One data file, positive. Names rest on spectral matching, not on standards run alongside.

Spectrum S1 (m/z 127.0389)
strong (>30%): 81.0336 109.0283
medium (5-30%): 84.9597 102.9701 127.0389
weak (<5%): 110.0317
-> The ion is C6H7O3+. Elutes at 81 s.
Fragment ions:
81.0336 C5H5O+ (CH2O2 lost)
109.0283 C6H5O2+ (H2O lost)
127.0389 C6H7O3+ precursor

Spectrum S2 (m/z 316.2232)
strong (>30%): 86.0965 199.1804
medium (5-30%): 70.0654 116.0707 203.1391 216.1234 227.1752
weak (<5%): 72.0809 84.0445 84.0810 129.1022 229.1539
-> C15H30N3O4+; most likely C15H29N3O4 as [M+H]+. No structure assigned. Elutes at 83 s.
Fragment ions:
70.0654 C4H8N+
72.0809 C4H10N+
86.0965 C5H12N+
116.0707 C5H10NO2+
129.1022 C6H13N2O+ (C9H17NO3 lost)
199.1804 C11H23N2O+ (C4H7NO3 lost)
203.1391 C9H19N2O3+ (C6H11NO lost)
216.1234 C10H18NO4+ (C5H12N2 lost)
227.1752 C12H23N2O2+ (C3H7NO2 lost)

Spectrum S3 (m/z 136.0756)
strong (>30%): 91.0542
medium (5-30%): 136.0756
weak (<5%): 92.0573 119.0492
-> The ion is C8H10NO+. Elutes at 89 s.
Fragment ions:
91.0542 C7H7+ (CH3NO lost)
136.0756 C8H10NO+ precursor

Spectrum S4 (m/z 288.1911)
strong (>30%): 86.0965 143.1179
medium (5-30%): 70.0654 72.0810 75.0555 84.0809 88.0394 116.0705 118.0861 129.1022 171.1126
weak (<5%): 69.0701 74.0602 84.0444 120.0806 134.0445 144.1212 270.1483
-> C13H26N3O4+; most likely C13H25N3O4 as [M+H]+. No structure assigned. Elutes at 90 s.
Fragment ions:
70.0654 C4H8N+
72.0810 C4H10N+
75.0555 C2H7N2O+
84.0809 C5H10N+
86.0965 C5H12N+
88.0394 C3H6NO2+
116.0705 C5H10NO2+ (C8H16N2O2 lost)
118.0861 C5H12NO2+ (C8H14N2O2 lost)
129.1022 C6H13N2O+ (C7H13NO3 lost)
143.1179 C7H15N2O+ (C6H11NO3 lost)
171.1126 C8H15N2O2+ (C5H11NO2 lost)
Candidates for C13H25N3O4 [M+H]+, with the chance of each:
23% Gly-Ile-Val, CCC(C)C(NC(=O)CN)C(=O)NC(C(=O)O)C(C)C
7% Gly-Leu-Val, CC(C)CC(NC(=O)CN)C(=O)NC(C(=O)O)C(C)C
70% none of these

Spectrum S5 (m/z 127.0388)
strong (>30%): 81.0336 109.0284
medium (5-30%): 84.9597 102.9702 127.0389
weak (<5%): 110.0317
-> The ion is C6H7O3+. Elutes at 93 s.
Fragment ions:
81.0336 C5H5O+ (CH2O2 lost)
109.0284 C6H5O2+ (H2O lost)
127.0389 C6H7O3+ precursor

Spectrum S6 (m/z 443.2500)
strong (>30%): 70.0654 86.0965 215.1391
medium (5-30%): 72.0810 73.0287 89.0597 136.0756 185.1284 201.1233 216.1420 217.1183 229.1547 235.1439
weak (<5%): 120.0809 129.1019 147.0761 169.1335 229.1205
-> C20H35N4O7+; most likely C20H34N4O7 as [M+H]+. No structure assigned. Elutes at 103 s.
Fragment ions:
70.0654 C4H8N+
72.0810 C4H10N+
73.0287 C3H5O2+
86.0965 C5H12N+
89.0597 C4H9O2+
120.0809 C8H10N+
129.1019 C6H13N2O+
136.0756 C8H10NO+
147.0761 C5H11N2O3+
169.1335 C9H17N2O+
185.1284 C9H17N2O2+
201.1233 C9H17N2O3+
215.1391 C10H19N2O3+
217.1183 C9H17N2O4+
229.1547 C11H21N2O3+
235.1439 C13H19N2O2+

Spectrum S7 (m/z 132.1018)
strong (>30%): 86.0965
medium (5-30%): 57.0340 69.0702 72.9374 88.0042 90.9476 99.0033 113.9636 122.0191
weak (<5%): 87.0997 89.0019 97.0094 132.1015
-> C6H14NO2+; most likely C6H13NO2 as [M+H]+. No structure assigned. Likely class: Carboxylic acids and derivatives. Elutes at 105 s.
Fragment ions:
57.0340 C3H5O+ (C3H9NO lost)
69.0702 C5H9+ (CH5NO2 lost)
86.0965 C5H12N+ (CH2O2 lost)
132.1015 C6H14NO2+ precursor
Candidates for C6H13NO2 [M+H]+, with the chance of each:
17% Leucine, CC(C)CC(N)C(=O)O
12% Isoleucine, CCC(C)C(N)C(=O)O
5% Norleucine, CCCCC(N)C(=O)O
66% none of these

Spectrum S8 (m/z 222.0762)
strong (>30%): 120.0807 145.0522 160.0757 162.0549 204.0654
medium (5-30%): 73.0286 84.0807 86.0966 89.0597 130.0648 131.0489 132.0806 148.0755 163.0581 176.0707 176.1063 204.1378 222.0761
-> C11H12NO4+; most likely C11H11NO4 as [M+H]+. No structure assigned. Elutes at 105 s.
Fragment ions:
73.0286 C3H5O2+ (C8H7NO2 lost)
120.0807 C8H10N+ (C3H2O4 lost)
130.0648 C9H8N+ (C2H4O4 lost)
131.0489 C9H7O+ (C2H5NO3 lost)
132.0806 C9H10N+ (C2H2O4 lost)
145.0522 C9H7NO+•
148.0755 C9H10NO+ (C2H2O3 lost)
160.0757 C10H10NO+ (CH2O3 lost)
162.0549 C9H8NO2+ (C2H4O2 lost)
176.0707 C10H10NO2+ (CH2O2 lost)
204.0654 C11H10NO3+ (H2O lost)
222.0761 C11H12NO4+ precursor

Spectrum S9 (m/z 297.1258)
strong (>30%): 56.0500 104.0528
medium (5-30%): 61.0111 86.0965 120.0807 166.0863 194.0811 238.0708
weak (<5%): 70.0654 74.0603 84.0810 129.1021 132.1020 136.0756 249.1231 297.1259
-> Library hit: H-Met-Phe-OH; C14H20N2O3S; [M+H]+; CSCCC(N)C(=O)NC(Cc1ccccc1)C(=O)O. (Carboxylic acids and derivatives). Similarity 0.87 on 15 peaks. Elutes at 109 s.
Fragment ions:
56.0500 C3H6N+
61.0111 C2H5S+
70.0654 C4H8N+
74.0603 C3H8NO+
84.0810 C5H10N+
86.0965 C5H12N+
104.0528 C4H10NS+ (C10H11NO3 lost)
120.0807 C8H10N+ phenylalanine immonium
166.0863 C9H12NO2+ (C5H9NOS lost)
249.1231 C13H17N2O3+ (CH4S lost)
297.1259 C14H21N2O3S+ precursor

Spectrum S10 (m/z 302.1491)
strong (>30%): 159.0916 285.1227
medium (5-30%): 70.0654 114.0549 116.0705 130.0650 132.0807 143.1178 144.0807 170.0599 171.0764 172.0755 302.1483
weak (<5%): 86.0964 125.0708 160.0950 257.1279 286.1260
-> C16H19N3O3, [M+H]+: trp-pro or an isomer (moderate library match). NC(Cc1c[nH]c2ccccc12)C(=O)N1CCCC1C(=O)O. Class: Organic acids and derivatives / Carboxylic acids and derivatives. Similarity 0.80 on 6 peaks. Elutes at 111 s.
Fragment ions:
132.0807 C9H10N+ (C7H10N2O3 lost)
144.0807 C10H10N+ (C6H10N2O3 lost)
159.0916 C10H11N2+ (C6H9NO3 lost)
170.0599 C11H8NO+ (C5H12N2O2 lost)
257.1279 C15H17N2O2+ (CH3NO lost)
285.1227 C16H17N2O3+ (NH3 lost)
302.1483 C16H20N3O3+ precursor

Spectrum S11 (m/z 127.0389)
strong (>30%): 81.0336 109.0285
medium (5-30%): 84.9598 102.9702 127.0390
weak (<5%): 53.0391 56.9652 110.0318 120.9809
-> The ion is C6H7O3+. Elutes at 120 s.
Fragment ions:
81.0336 C5H5O+ (CH2O2 lost)
109.0285 C6H5O2+ (H2O lost)
127.0390 C6H7O3+ precursor

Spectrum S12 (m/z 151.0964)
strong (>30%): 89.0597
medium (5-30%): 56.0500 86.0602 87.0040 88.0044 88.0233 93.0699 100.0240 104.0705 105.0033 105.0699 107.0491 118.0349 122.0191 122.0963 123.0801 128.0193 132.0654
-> C6H15O4+; most likely C6H14O4 as [M+H]+. No structure assigned. Elutes at 139 s.
Fragment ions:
89.0597 C4H9O2+ (C2H6O2 lost)
Candidates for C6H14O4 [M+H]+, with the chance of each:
54% Triethylene glycol, OCCOCCOCCO
46% none of these

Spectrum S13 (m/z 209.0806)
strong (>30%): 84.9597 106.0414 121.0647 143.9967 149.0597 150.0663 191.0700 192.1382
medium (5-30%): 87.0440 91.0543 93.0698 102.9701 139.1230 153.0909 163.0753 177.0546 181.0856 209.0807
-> The ion is C11H13O4+. Elutes at 152 s.
Fragment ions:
87.0440 C4H7O2+ (C7H6O2 lost)
91.0543 C7H7+ (C4H6O4 lost)
93.0698 C7H9+ (C4H4O4 lost)
106.0414 C7H6O+•
121.0647 C8H9O+ (C3H4O3 lost)
149.0597 C9H9O2+ (C2H4O2 lost)
153.0909 C9H13O2+ (C2O2 lost)
163.0753 C10H11O2+ (CH2O2 lost)
177.0546 C10H9O3+ (CH4O lost)
181.0856 C10H13O3+ (CO lost)
191.0700 C11H11O3+ (H2O lost)
209.0807 C11H13O4+ precursor

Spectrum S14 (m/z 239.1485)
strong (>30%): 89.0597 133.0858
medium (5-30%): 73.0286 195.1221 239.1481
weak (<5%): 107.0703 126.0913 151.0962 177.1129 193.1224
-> The ion is C10H23O6+. Likely class: Organooxygen compounds. Elutes at 153 s.
Fragment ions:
73.0286 C3H5O2+ (C7H18O4 lost)
89.0597 C4H9O2+ (C6H14O4 lost)
133.0858 C6H13O3+ (C4H10O3 lost)
177.1129 C8H17O4+ (C2H6O2 lost)
195.1221 C8H19O5+ (C2H4O lost)
239.1481 C10H23O6+ precursor

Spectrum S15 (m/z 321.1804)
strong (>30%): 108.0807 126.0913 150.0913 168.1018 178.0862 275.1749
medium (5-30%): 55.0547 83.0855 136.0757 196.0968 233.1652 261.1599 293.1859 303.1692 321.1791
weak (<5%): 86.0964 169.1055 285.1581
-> C17H25N2O4+; most likely C17H24N2O4 as [M+H]+. No structure assigned. Elutes at 155 s.
Fragment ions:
55.0547 C4H7+
83.0855 C6H11+
86.0964 C5H12N+
108.0807 C7H10N+
126.0913 C7H12NO+ (C10H13NO3 lost)
136.0757 C8H10NO+ (C9H15NO3 lost)
150.0913 C9H12NO+ (C8H13NO3 lost)
168.1018 C9H14NO2+ (C8H11NO2 lost)
178.0862 C10H12NO2+ (C7H13NO2 lost)
196.0968 C10H14NO3+ (C7H11NO lost)
233.1652 C14H21N2O+ (C3H4O3 lost)
261.1599 C15H21N2O2+ (C2H4O2 lost)
275.1749 C16H23N2O2+ (CH2O2 lost)
293.1859 C16H25N2O3+ (CO lost)
303.1692 C17H23N2O3+ (H2O lost)
321.1791 C17H25N2O4+ precursor

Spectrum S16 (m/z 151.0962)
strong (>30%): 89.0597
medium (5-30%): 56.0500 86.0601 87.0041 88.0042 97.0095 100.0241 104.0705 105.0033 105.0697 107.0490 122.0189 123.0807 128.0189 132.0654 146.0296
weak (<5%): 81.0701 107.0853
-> C6H15O4+; most likely C6H14O4 as [M+H]+. No structure assigned. Elutes at 160 s.
Fragment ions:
89.0597 C4H9O2+ (C2H6O2 lost)
Candidates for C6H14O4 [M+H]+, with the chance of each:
54% Triethylene glycol, OCCOCCOCCO
46% none of these

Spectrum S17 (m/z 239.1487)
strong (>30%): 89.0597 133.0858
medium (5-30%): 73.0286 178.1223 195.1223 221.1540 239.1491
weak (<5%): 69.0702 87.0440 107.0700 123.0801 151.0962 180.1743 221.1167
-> The ion is C10H23O6+. Likely class: Organooxygen compounds. Possibly formed in the source. Elutes at 163 s.
Fragment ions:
69.0702 C5H9+ (C5H14O6 lost)
73.0286 C3H5O2+ (C7H18O4 lost)
87.0440 C4H7O2+ (C6H16O4 lost)
89.0597 C4H9O2+ (C6H14O4 lost)
133.0858 C6H13O3+ (C4H10O3 lost)
195.1223 C8H19O5+ (C2H4O lost)
239.1491 C10H23O6+ precursor

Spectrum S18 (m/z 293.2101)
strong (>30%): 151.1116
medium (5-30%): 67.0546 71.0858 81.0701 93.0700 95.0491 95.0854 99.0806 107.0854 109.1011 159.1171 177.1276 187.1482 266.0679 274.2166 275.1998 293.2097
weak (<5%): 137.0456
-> The ion is C18H29O3+. Elutes at 165 s.
Fragment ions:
67.0546 C5H7+
71.0858 C5H11+
81.0701 C6H9+
93.0700 C7H9+
95.0491 C6H7O+ (C12H22O2 lost)
95.0854 C7H11+ (C11H18O3 lost)
99.0806 C6H11O+ (C12H18O2 lost)
107.0854 C8H11+ (C10H18O3 lost)
109.1011 C8H13+ (C10H16O3 lost)
151.1116 C10H15O+ (C8H14O2 lost)
159.1171 C12H15+ (C6H14O3 lost)
177.1276 C12H17O+ (C6H12O2 lost)
187.1482 C14H19+ (C4H10O3 lost)
275.1998 C18H27O2+ (H2O lost)
293.2097 C18H29O3+ precursor

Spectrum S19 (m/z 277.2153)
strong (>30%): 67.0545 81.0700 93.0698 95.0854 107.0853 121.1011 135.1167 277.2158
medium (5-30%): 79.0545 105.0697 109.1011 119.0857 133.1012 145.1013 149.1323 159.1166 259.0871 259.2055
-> The ion is C18H29O2+. Likely class: Fatty Acyls. Elutes at 175 s.
Fragment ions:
67.0545 C5H7+
79.0545 C6H7+ (C12H22O2 lost)
81.0700 C6H9+ (C12H20O2 lost)
93.0698 C7H9+ (C11H20O2 lost)
95.0854 C7H11+ (C11H18O2 lost)
105.0697 C8H9+ (C10H20O2 lost)
107.0853 C8H11+ (C10H18O2 lost)
109.1011 C8H13+ (C10H16O2 lost)
119.0857 C9H11+ (C9H18O2 lost)
121.1011 C9H13+ (C9H16O2 lost)
133.1012 C10H13+ (C8H16O2 lost)
135.1167 C10H15+ (C8H14O2 lost)
145.1013 C11H13+ (C7H16O2 lost)
149.1323 C11H17+ (C7H12O2 lost)
159.1166 C12H15+ (C6H14O2 lost)
259.2055 C18H27O+ (H2O lost)
277.2158 C18H29O2+ precursor

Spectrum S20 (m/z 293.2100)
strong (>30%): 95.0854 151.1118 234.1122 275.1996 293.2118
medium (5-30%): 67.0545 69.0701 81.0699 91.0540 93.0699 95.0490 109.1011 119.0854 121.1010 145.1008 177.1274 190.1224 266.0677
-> The ion is C18H29O3+. Elutes at 178 s.
Fragment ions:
67.0545 C5H7+
69.0701 C5H9+
81.0699 C6H9+
91.0540 C7H7+
93.0699 C7H9+
95.0490 C6H7O+ (C12H22O2 lost)
95.0854 C7H11+ (C11H18O3 lost)
109.1011 C8H13+ (C10H16O3 lost)
119.0854 C9H11+ (C9H18O3 lost)
121.1010 C9H13+ (C9H16O3 lost)
145.1008 C11H13+ (C7H16O3 lost)
151.1118 C10H15O+ (C8H14O2 lost)
177.1274 C12H17O+ (C6H12O2 lost)
275.1996 C18H27O2+ (H2O lost)
293.2118 C18H29O3+ precursor

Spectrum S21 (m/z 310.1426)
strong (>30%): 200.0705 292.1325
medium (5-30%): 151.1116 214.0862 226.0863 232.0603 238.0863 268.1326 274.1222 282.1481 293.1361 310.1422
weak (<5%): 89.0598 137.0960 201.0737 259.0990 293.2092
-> The ion is C19H20NO3+. Likely class: Pyridines and derivatives. Elutes at 186 s.
Fragment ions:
151.1116 C10H15O+ (C9H5NO2 lost)
200.0705 C12H10NO2+ (C7H10O lost)
214.0862 C13H12NO2+ (C6H8O lost)
226.0863 C14H12NO2+ (C5H8O lost)
238.0863 C15H12NO2+ (C4H8O lost)
268.1326 C17H18NO2+ (C2H2O lost)
274.1222 C19H16NO+ (2 H2O lost)
282.1481 C18H20NO2+ (CO lost)
292.1325 C19H18NO2+ (H2O lost)
310.1422 C19H20NO3+ precursor

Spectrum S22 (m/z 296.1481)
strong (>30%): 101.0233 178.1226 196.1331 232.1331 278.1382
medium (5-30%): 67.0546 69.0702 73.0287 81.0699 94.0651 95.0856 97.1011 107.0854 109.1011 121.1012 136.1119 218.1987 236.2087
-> C15H22NO5+; most likely C15H21NO5 as [M+H]+. No structure assigned. Elutes at 189 s.
Fragment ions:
67.0546 C5H7+
69.0702 C5H9+
73.0287 C3H5O2+
81.0699 C6H9+
94.0651 C6H8N+
95.0856 C7H11+
97.1011 C7H13+ (C8H9NO5 lost)
101.0233 C4H5O3+ (C11H17NO2 lost)
107.0854 C8H11+ (C7H11NO5 lost)
109.1011 C8H13+ (C7H9NO5 lost)
121.1012 C9H13+ (C6H9NO5 lost)
136.1119 C9H14N+ (C6H8O5 lost)
178.1226 C11H16NO+ (C4H6O4 lost)
196.1331 C11H18NO2+ (C4H4O3 lost)
232.1331 C14H18NO2+ (CH2O2 + H2O lost)
278.1382 C15H20NO4+ (H2O lost)

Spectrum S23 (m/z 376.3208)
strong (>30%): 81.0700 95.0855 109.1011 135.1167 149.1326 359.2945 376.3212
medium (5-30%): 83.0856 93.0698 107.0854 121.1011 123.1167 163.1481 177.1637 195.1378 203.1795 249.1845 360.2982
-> The ion is C24H42NO2+. Likely class: Steroids and steroid derivatives. Elutes at 194 s.
Fragment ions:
81.0700 C6H9+
83.0856 C6H11+
93.0698 C7H9+
95.0855 C7H11+
107.0854 C8H11+
109.1011 C8H13+
121.1011 C9H13+
123.1167 C9H15+
135.1167 C10H15+
149.1326 C11H17+
163.1481 C12H19+
177.1637 C13H21+ (C11H21NO2 lost)
195.1378 C12H19O2+ (C12H23N lost)
203.1795 C15H23+ (C9H19NO2 lost)
249.1845 C16H25O2+ (C8H17N lost)
359.2945 C24H39O2+ (NH3 lost)
376.3212 C24H42NO2+ precursor

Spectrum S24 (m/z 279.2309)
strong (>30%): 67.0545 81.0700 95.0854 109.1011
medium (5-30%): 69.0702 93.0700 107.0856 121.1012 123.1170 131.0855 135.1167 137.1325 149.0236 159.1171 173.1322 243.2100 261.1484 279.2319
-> The ion is C18H31O2+. Likely class: Fatty Acyls. Elutes at 195 s.
Fragment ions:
67.0545 C5H7+
69.0702 C5H9+
81.0700 C6H9+ (C12H22O2 lost)
93.0700 C7H9+ (C11H22O2 lost)
95.0854 C7H11+ (C11H20O2 lost)
107.0856 C8H11+ (C10H20O2 lost)
109.1011 C8H13+ (C10H18O2 lost)
121.1012 C9H13+ (C9H18O2 lost)
123.1170 C9H15+ (C9H16O2 lost)
131.0855 C10H11+ (C8H20O2 lost)
135.1167 C10H15+ (C8H16O2 lost)
137.1325 C10H17+ (C8H14O2 lost)
243.2100 C18H27+ (2 H2O lost)
279.2319 C18H31O2+ precursor

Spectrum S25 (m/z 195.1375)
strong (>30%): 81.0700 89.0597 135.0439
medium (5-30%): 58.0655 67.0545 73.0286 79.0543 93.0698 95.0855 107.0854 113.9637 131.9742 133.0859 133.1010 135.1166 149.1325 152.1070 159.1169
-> The ion is C12H19O2+. Elutes at 199 s.
Fragment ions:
67.0545 C5H7+ (C7H12O2 lost)
73.0286 C3H5O2+ (C9H14 lost)
79.0543 C6H7+ (C6H12O2 lost)
81.0700 C6H9+ (C6H10O2 lost)
93.0698 C7H9+ (C5H10O2 lost)
95.0855 C7H11+ (C5H8O2 lost)
107.0854 C8H11+ (C4H8O2 lost)
133.1010 C10H13+ (C2H6O2 lost)
135.1166 C10H15+ (C2H4O2 lost)
149.1325 C11H17+ (CH2O2 lost)
159.1169 C12H15+ (2 H2O lost)

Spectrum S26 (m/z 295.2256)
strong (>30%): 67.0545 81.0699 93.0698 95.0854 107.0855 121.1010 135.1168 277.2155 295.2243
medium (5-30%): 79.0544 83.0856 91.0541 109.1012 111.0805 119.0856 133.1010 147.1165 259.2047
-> The ion is C18H31O3+. Elutes at 200 s.
Fragment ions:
67.0545 C5H7+
79.0544 C6H7+
81.0699 C6H9+
83.0856 C6H11+
91.0541 C7H7+
93.0698 C7H9+
95.0854 C7H11+
107.0855 C8H11+ (C10H20O3 lost)
109.1012 C8H13+ (C10H18O3 lost)
111.0805 C7H11O+ (C11H20O2 lost)
119.0856 C9H11+ (C9H20O3 lost)
121.1010 C9H13+ (C9H18O3 lost)
133.1010 C10H13+ (C8H18O3 lost)
135.1168 C10H15+ (C8H16O3 lost)
147.1165 C11H15+ (C7H16O3 lost)
259.2047 C18H27O+ (2 H2O lost)
277.2155 C18H29O2+ (H2O lost)
295.2243 C18H31O3+ precursor

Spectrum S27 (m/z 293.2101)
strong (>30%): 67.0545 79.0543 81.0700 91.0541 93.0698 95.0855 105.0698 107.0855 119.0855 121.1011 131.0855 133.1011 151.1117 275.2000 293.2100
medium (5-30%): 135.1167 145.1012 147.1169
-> The ion is C18H29O3+. Likely class: Fatty Acyls. Elutes at 200 s.
Fragment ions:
67.0545 C5H7+
79.0543 C6H7+
81.0700 C6H9+
91.0541 C7H7+
93.0698 C7H9+
95.0855 C7H11+ (C11H18O3 lost)
105.0698 C8H9+ (C10H20O3 lost)
107.0855 C8H11+ (C10H18O3 lost)
119.0855 C9H11+ (C9H18O3 lost)
121.1011 C9H13+ (C9H16O3 lost)
131.0855 C10H11+ (C8H18O3 lost)
133.1011 C10H13+ (C8H16O3 lost)
135.1167 C10H15+ (C8H14O3 lost)
145.1012 C11H13+ (C7H16O3 lost)
147.1169 C11H15+ (C7H14O3 lost)
151.1117 C10H15O+ (C8H14O2 lost)
275.2000 C18H27O2+ (H2O lost)
293.2100 C18H29O3+ precursor

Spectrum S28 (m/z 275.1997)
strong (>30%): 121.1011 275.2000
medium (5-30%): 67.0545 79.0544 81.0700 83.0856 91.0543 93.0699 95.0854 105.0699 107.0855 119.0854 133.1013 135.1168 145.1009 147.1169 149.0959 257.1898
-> The ion is C18H27O2+. Likely class: Fatty Acyls. Elutes at 205 s.
Fragment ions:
67.0545 C5H7+
79.0544 C6H7+ (C12H20O2 lost)
81.0700 C6H9+ (C12H18O2 lost)
83.0856 C6H11+ (C12H16O2 lost)
91.0543 C7H7+ (C11H20O2 lost)
93.0699 C7H9+ (C11H18O2 lost)
95.0854 C7H11+ (C11H16O2 lost)
105.0699 C8H9+ (C10H18O2 lost)
107.0855 C8H11+ (C10H16O2 lost)
119.0854 C9H11+ (C9H16O2 lost)
121.1011 C9H13+ (C9H14O2 lost)
133.1013 C10H13+ (C8H14O2 lost)
135.1168 C10H15+ (C8H12O2 lost)
145.1009 C11H13+ (C7H14O2 lost)
147.1169 C11H15+ (C7H12O2 lost)
149.0959 C10H13O+ (C8H14O lost)
257.1898 C18H25O+ (H2O lost)
275.2000 C18H27O2+ precursor

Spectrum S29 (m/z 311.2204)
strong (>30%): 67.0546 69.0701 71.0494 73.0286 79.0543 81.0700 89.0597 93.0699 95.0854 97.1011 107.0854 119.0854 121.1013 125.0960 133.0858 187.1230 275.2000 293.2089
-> The ion is C18H31O4+. Elutes at 206 s.
Fragment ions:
67.0546 C5H7+
69.0701 C5H9+
71.0494 C4H7O+
73.0286 C3H5O2+
79.0543 C6H7+
81.0700 C6H9+
93.0699 C7H9+
95.0854 C7H11+
97.1011 C7H13+
107.0854 C8H11+
119.0854 C9H11+ (C9H20O4 lost)
121.1013 C9H13+ (C9H18O4 lost)
125.0960 C8H13O+ (C10H18O3 lost)
275.2000 C18H27O2+ (2 H2O lost)

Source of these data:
Source given for the study: environmental samples
Instrument: Q Exactive
Preparation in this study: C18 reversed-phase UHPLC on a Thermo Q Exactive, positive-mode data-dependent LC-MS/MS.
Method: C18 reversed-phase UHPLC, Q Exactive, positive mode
Dataset: EMP 500 Metabolomics
Accession: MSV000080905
